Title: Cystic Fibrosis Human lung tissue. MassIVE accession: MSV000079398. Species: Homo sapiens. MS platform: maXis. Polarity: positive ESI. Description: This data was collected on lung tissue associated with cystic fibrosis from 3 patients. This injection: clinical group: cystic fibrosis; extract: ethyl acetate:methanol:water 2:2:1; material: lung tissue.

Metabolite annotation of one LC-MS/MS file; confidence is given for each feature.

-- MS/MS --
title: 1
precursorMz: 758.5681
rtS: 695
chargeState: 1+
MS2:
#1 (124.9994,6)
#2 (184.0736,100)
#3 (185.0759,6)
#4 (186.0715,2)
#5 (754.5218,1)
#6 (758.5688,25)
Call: Fragments are those of a phosphatidylcholine. Mass fits PC 34:2, C42H80NO8P, as [M+H]+. Sum composition; the individual chains are not resolved.

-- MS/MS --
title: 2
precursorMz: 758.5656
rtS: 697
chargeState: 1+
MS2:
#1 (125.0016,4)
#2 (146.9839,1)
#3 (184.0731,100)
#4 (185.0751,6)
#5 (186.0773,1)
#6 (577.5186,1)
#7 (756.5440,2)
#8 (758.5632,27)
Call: [M+H]+ of PC 34:2, C42H80NO8P.

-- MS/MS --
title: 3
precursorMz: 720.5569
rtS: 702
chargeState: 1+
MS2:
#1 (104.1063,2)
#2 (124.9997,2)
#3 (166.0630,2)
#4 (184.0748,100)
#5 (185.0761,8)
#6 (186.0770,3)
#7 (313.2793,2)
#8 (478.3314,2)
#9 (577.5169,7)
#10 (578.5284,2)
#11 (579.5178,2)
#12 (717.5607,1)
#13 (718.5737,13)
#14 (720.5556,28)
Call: [M+H]+ of PC 31:0, C39H78NO8P (rule-based lipid annotation). Only the total of carbons and double bonds is known.

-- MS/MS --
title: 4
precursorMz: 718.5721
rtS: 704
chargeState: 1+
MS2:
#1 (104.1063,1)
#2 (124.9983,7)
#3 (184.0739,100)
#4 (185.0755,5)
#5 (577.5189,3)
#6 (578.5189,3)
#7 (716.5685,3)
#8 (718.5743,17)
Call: Lipid: PC O-32:1 (C40H80NO7P, [M+H]+). Only the total of carbons and double bonds is known.

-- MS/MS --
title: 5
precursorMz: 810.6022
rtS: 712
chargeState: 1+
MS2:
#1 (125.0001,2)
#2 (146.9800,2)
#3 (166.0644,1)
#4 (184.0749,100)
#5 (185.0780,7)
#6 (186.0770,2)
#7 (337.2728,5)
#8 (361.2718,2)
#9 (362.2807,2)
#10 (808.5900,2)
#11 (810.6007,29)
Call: [M+H]+ of PC 38:4, C46H84NO8P (rule-based lipid annotation).

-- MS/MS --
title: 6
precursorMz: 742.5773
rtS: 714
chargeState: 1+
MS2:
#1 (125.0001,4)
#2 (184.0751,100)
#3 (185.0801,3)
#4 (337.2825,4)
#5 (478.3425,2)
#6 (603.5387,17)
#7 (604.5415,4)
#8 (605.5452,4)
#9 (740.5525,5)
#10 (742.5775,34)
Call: [M+H]+ of PC O-34:3, C42H80NO7P (rule-based lipid annotation).

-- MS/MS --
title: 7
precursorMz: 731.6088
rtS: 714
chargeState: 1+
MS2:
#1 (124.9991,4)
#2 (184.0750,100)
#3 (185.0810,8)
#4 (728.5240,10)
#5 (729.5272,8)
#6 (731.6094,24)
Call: Level 3: SM 36:1;O2 | C41H83N2O6P | [M+H]+.

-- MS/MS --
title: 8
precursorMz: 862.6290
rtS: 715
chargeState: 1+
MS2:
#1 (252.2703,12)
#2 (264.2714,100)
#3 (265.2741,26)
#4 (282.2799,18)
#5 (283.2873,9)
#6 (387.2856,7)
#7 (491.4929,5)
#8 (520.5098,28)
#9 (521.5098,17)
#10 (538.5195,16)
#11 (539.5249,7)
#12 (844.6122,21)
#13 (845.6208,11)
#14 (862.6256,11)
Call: C46H87NO13, seen as [M+H]+: Hex2Cer 18:1;O2/16:0. Compound class: dihexosylceramide.

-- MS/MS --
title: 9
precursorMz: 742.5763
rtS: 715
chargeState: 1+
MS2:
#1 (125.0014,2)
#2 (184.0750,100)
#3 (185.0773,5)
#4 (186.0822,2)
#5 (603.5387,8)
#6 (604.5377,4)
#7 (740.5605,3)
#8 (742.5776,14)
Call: Level 3: PC O-34:3 | C42H80NO7P | [M+H]+. Sum composition; the individual chains are not resolved.

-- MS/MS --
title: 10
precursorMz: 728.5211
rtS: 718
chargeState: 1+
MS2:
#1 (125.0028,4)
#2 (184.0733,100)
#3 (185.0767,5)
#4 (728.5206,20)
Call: Likely formula C40H74NO8P ([M+H]+, ion C40H75NO8P+). Class: Glycerophospholipids.

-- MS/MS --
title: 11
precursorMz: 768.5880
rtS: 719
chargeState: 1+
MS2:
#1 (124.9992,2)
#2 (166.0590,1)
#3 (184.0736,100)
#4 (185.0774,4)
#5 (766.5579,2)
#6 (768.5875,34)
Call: [M+H]+ of PC O-36:4, C44H82NO7P (rule-based lipid annotation). Sum composition; the individual chains are not resolved.

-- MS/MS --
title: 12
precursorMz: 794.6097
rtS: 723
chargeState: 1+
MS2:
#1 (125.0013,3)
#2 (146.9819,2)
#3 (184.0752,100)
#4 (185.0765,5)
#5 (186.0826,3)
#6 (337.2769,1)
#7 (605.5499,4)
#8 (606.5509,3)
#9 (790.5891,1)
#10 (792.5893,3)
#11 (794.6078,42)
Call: Level 3: PC O-38:5 | C46H84NO7P | [M+H]+.

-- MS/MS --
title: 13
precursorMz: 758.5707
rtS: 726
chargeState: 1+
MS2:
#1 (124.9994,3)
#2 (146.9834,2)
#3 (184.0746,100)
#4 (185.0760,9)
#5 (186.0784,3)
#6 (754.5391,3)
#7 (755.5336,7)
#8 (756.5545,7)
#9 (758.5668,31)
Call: [M+H]+ of PC 34:2, C42H80NO8P.

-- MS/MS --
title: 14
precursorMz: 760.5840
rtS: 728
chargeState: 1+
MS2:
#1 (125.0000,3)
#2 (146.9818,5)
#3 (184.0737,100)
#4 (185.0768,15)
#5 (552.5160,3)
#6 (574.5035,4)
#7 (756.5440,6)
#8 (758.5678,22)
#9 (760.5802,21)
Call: Likely formula C42H82NO8P ([M+H]+, ion C42H83NO8P+). Class: Glycerophospholipids.

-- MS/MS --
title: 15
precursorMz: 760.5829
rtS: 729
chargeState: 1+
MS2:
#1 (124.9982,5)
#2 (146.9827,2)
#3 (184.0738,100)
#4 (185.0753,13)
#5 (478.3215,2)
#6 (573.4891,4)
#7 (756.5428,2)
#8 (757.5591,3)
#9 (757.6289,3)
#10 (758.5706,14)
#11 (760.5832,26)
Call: Likely formula C42H82NO8P ([M+H]+, ion C42H83NO8P+). Class: Glycerophospholipids.

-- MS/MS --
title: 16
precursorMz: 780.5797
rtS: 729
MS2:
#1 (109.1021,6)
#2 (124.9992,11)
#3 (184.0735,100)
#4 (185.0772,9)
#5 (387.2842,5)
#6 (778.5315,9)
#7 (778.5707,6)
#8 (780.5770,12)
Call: Not annotated.

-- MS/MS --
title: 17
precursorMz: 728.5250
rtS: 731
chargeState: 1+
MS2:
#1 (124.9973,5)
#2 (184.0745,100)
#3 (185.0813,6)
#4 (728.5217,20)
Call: Likely formula C40H74NO8P ([M+H]+, ion C40H75NO8P+). Class: Glycerophospholipids.

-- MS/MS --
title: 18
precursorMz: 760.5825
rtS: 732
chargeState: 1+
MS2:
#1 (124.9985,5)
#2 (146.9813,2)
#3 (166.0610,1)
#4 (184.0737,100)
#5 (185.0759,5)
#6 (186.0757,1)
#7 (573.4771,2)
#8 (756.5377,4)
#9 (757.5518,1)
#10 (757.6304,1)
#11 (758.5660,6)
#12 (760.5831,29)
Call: Likely formula C42H82NO8P ([M+H]+, ion C42H83NO8P+). Class: Glycerophospholipids.

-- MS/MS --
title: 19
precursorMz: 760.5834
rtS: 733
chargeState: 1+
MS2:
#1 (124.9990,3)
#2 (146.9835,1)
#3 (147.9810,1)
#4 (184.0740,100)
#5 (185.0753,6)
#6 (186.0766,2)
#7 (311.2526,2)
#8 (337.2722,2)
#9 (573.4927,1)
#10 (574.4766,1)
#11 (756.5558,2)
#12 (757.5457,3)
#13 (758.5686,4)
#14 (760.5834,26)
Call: phosphatidylcholine; PC 34:1; C42H82NO8P; [M+H]+. Only the total of carbons and double bonds is known.

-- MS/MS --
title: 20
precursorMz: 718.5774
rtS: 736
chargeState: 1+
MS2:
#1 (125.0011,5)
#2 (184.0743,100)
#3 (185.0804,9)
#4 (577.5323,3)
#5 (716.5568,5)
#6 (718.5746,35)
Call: Lipid: PC O-32:1 (C40H80NO7P, [M+H]+). Only the total of carbons and double bonds is known.

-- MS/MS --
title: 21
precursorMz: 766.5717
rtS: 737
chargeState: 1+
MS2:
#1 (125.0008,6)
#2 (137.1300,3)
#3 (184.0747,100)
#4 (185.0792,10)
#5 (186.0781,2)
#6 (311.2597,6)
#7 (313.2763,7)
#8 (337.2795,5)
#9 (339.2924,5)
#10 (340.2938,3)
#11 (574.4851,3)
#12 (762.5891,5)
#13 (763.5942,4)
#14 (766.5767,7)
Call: [M+H]+ of PC O-36:5, C44H80NO7P (rule-based lipid annotation).

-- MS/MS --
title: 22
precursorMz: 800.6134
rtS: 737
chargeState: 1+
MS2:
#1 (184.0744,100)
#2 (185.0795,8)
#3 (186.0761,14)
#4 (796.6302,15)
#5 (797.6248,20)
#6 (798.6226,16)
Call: Precursor ion composition C45H87NO8P+; no structure assigned.

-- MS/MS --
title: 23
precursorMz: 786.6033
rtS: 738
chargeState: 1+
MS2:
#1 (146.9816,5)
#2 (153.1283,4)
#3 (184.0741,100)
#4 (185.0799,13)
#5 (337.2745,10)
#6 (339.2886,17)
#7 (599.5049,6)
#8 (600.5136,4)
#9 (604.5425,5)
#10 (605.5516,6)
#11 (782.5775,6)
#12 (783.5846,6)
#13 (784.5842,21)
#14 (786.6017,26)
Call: Ion formula C44H85NO8P+; adduct and structure open. Class: Glycerophospholipids.

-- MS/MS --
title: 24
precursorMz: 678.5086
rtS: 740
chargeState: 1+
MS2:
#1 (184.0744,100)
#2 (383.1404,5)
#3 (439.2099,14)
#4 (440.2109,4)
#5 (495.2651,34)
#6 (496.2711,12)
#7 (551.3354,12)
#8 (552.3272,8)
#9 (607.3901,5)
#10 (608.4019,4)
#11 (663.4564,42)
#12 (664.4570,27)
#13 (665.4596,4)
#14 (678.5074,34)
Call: PC 28:0, C36H72NO8P, [M+H]+; phosphatidylcholine by its class-specific fragments.

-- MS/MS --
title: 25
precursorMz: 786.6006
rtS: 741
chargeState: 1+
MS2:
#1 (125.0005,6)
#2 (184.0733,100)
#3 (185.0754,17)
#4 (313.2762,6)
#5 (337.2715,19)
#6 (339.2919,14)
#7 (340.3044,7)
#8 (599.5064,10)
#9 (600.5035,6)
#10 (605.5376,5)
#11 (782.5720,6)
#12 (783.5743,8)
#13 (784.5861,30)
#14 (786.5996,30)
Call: Level 3: PC 36:2 | C44H84NO8P | [M+H]+. Sum composition; the individual chains are not resolved.

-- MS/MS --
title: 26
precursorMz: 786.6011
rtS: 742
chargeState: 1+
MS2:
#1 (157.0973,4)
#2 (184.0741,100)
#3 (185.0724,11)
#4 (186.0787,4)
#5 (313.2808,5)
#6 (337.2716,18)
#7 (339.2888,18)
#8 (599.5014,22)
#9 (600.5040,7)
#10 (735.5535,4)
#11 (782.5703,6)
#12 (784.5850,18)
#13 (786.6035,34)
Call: [M+H]+ of PC 36:2, C44H84NO8P (rule-based lipid annotation).

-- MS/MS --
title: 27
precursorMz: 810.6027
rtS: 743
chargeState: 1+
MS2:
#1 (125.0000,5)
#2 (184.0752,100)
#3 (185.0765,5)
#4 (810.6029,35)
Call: Likely formula C46H84NO8P ([M+H]+, ion C46H85NO8P+). Class: Glycerophospholipids.

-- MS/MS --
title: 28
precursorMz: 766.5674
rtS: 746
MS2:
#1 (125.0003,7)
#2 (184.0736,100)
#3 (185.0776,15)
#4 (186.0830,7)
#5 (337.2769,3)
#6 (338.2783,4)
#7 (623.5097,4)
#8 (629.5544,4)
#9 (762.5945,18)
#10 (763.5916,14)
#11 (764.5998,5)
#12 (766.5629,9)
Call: Not annotated.

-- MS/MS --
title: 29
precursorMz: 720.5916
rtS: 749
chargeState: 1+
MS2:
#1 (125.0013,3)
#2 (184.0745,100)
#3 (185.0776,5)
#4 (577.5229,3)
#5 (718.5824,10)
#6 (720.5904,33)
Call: Lipid: PC O-32:0 (C40H82NO7P, [M+H]+). Only the total of carbons and double bonds is known.

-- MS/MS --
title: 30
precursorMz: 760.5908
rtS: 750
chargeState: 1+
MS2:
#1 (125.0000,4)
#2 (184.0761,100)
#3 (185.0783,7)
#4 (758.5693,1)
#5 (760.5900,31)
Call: Likely formula C42H82NO8P ([M+H]+, ion C42H83NO8P+). Class: Glycerophospholipids.

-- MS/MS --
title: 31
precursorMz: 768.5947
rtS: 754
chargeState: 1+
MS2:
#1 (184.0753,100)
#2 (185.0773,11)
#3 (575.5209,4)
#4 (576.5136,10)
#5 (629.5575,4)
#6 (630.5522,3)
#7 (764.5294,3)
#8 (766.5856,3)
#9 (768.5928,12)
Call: ether phosphatidylcholine; PC O-36:4; C44H82NO7P; [M+H]+. Sum composition; the individual chains are not resolved.

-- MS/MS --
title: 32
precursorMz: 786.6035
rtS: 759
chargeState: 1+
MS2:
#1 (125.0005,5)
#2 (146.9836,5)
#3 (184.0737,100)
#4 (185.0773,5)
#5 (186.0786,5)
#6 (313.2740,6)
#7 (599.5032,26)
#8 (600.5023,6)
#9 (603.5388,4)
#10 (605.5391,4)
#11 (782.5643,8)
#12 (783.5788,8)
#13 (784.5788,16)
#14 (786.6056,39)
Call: Ion formula C44H85NO8P+; adduct and structure open. Class: Glycerophospholipids.

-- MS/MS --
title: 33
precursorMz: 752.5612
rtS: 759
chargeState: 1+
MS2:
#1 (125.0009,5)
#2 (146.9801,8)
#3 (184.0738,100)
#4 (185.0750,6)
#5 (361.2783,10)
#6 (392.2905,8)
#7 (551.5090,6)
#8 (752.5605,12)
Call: Ion formula C43H79NO7P+; adduct and structure open. Class: Glycerophospholipids.
